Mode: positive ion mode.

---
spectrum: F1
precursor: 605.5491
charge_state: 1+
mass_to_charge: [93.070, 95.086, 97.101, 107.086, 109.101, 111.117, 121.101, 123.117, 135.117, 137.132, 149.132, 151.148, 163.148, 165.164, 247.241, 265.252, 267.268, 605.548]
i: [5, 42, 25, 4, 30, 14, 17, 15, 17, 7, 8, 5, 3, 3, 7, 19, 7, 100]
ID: C39H73O4+; most likely C39H74O5 as [M+H-H2O]+. No structure assigned. Class: Glycerolipids. (p = 0.95). Retention 60.3 min.
Peak formulas, by exact mass: 605.548 = C39H73O4+ (precursor) | 267.268 = C18H35O+ | 265.252 = C18H33O+ | 247.241 = C18H31+ | 165.164 = C12H21+ | 163.148 = C12H19+ | 151.148 = C11H19+ | 149.132 = C11H17+ | 137.132 = C10H17+ | 135.117 = C10H15+ | 123.117 = C9H15+ | 121.101 = C9H13+ | 111.117 = C8H15+ | 109.101 = C8H13+ | 107.086 = C8H11+ | 97.101 = C7H13+ | 95.086 = C7H11+ | 93.070 = C7H9+

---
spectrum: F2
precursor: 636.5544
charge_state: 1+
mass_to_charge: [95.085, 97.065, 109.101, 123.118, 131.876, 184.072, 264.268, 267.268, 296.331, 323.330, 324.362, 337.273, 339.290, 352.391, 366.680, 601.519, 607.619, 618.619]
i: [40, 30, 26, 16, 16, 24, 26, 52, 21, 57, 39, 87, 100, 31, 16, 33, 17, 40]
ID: Composition C39H74NO5+; not identified further. (p = 0.98). Retention 60.4 min.
Peak formulas, by exact mass: 601.519 = C39H69O4+ (H2O + NH3 lost) | 352.391 = C24H50N+ | 339.290 = C21H39O3+ | 337.273 = C21H37O3+ | 324.362 = C22H46N+ | 323.330 = C22H43O+ | 296.331 = C20H42N+ | 267.268 = C18H35O+ | 264.268 = C18H34N+ | 184.072 = C9H12O4+• | 123.118 = C9H15+ | 109.101 = C8H13+ | 97.065 = C6H9O+ | 95.085 = C7H11+

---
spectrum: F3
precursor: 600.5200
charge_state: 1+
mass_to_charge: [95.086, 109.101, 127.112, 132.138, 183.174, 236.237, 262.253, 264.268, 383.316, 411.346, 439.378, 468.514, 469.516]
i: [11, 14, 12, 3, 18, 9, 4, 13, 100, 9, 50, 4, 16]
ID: triacylglycerol; TG 32:0; C35H66O6; [M+NH4]+. Sum composition; the individual chains are not resolved. Retention 60.5 min.
Peak formulas, by exact mass: 468.514 = C31H66NO+ (C4H4O5 lost) | 439.378 = C27H51O4+ (C8H19NO2 lost) | 411.346 = C25H47O4+ (C10H23NO2 lost) | 383.316 = C23H43O4+ | 264.268 = C18H34N+ | 262.253 = C18H32N+ | 236.237 = C16H30N+ | 183.174 = C12H23O+ | 127.112 = C8H15O+ | 109.101 = C8H13+ | 95.086 = C7H11+

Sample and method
Source: Homo sapiens
Mass spectrometer: LTQ Orbitrap Velos
Run details: time: 12 h; material: primary human airway epithelial cells; method: lipidomics LC-MS/MS positive mode, HSS T3 column, LTQ Orbitrap Velos; treatment: mock infection
Dataset: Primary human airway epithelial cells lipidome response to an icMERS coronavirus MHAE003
